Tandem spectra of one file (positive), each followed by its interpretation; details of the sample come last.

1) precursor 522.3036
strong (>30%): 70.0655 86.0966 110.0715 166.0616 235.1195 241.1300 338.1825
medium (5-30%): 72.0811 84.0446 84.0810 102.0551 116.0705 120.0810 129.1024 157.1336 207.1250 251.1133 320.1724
Likely formula C24H39N7O6 ([M+H]+, ion C24H40N7O6+). Class: Polypeptides. Retention 126 s.
Peaks: m/z 70.0655 C4H8N+; m/z 72.0811 C4H10N+; m/z 84.0446 C4H6NO+; m/z 84.0810 C5H10N+; m/z 86.0966 C5H12N+; m/z 102.0551 C4H8NO2+; m/z 110.0715 C5H8N3+; m/z 116.0705 C5H10NO2+; m/z 120.0810 C8H10N+; m/z 157.1336 C8H17N2O+; m/z 166.0616 C7H8N3O2+; m/z 207.1250 C10H15N4O+; m/z 235.1195 C11H15N4O2+; m/z 241.1300 C10H17N4O3+; m/z 251.1133 C11H15N4O3+; m/z 320.1724 C15H22N5O3+; m/z 338.1825 C15H24N5O4+

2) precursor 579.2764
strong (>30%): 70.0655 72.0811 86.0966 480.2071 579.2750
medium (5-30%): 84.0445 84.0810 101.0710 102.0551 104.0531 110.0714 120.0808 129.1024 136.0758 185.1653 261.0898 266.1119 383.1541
The ion is C26H39N6O9+. Another ion of the same compound would help confirm this. Retention 129 s.
Peaks: m/z 70.0655 C4H8N+; m/z 72.0811 C4H10N+; m/z 84.0445 C4H6NO+; m/z 84.0810 C5H10N+; m/z 86.0966 C5H12N+; m/z 101.0710 C4H9N2O+; m/z 102.0551 C4H8NO2+; m/z 110.0714 C5H8N3+; m/z 120.0808 C8H10N+; m/z 136.0758 C8H10NO+; m/z 185.1653 C10H21N2O+; m/z 383.1541 C11H23N6O9+; m/z 480.2071 C21H30N5O8+ (loss of C5H9NO); m/z 579.2750 C26H39N6O9+ (precursor)

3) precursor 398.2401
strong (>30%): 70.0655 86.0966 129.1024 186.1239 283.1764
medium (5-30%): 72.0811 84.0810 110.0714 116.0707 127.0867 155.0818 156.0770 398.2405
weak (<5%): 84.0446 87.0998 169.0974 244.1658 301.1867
Likely formula C18H31N5O5 ([M+H]+, ion C18H32N5O5+). Class: Polypeptides. Retention 131 s.
Structure candidates for C18H31N5O5 [M+H]+, most likely first: 0.22 NCCCCC(NC(=O)CNC(=O)C1CCCN1)C(=O)N1CCCC1C(=O)O (in silico); 0.78 something else
Peaks: m/z 70.0655 C4H8N+; m/z 72.0811 C4H10N+; m/z 84.0810 C5H10N+; m/z 86.0966 C5H12N+; m/z 110.0714 C5H8N3+; m/z 116.0707 C5H10NO2+; m/z 127.0867 C6H11N2O+; m/z 155.0818 C7H11N2O2+; m/z 156.0770 C6H10N3O2+; m/z 186.1239 C8H16N3O2+; m/z 244.1658 C11H22N3O3+; m/z 283.1764 C13H23N4O3+; m/z 301.1867 C13H25N4O4+ (loss of C5H7NO); m/z 398.2405 C18H32N5O5+ (precursor)

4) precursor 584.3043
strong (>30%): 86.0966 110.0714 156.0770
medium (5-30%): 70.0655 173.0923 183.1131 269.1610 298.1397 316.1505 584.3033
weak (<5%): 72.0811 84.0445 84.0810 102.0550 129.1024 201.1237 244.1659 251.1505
The ion is C25H42N7O9+. Class: Polypeptides. Retention 137 s.
Peaks: m/z 70.0655 C4H8N+; m/z 84.0810 C5H10N+; m/z 86.0966 C5H12N+; m/z 110.0714 C5H8N3+; m/z 156.0770 C6H10N3O2+; m/z 173.0923 C7H13N2O3+; m/z 183.1131 C9H15N2O2+; m/z 201.1237 C9H17N2O3+; m/z 251.1505 C12H19N4O2+; m/z 298.1397 C13H20N3O5+; m/z 584.3033 C25H42N7O9+ (precursor)

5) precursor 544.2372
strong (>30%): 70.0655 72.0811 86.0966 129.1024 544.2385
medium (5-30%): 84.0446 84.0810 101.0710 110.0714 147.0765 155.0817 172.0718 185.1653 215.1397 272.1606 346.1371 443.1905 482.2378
Likely formula C24H35N5O8 ([M+Na]+, ion C24H35N5NaO8+). Class: Polypeptides. Another ion of the same compound would help confirm this. Retention 140 s.
Peaks: m/z 70.0655 C4H8N+; m/z 72.0811 C4H10N+; m/z 84.0446 C4H6NO+; m/z 84.0810 C5H10N+; m/z 86.0966 C5H12N+; m/z 101.0710 C4H9N2O+; m/z 110.0714 C5H8N3+; m/z 147.0765 C5H11N2O3+; m/z 155.0817 C7H11N2O2+; m/z 172.0718 C6H10N3O3+; m/z 185.1653 C10H21N2O+; m/z 215.1397 C10H19N2O3+; m/z 272.1606 C12H22N3O4+; m/z 443.1905 C20H28N4NaO6+; m/z 482.2378 C23H33N5NaO5+ (loss of CH2O3); m/z 544.2385 C24H35N5NaO8+ (precursor)

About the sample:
Species: Mus musculus
Mass spectrometer: Q Exactive
Sample: material: stomach; method: reverse phase C18, positive ESI, Q Exactive; extract: methanol-water (1:1)
Data set: ABX 3D Mouse Plates 1-16
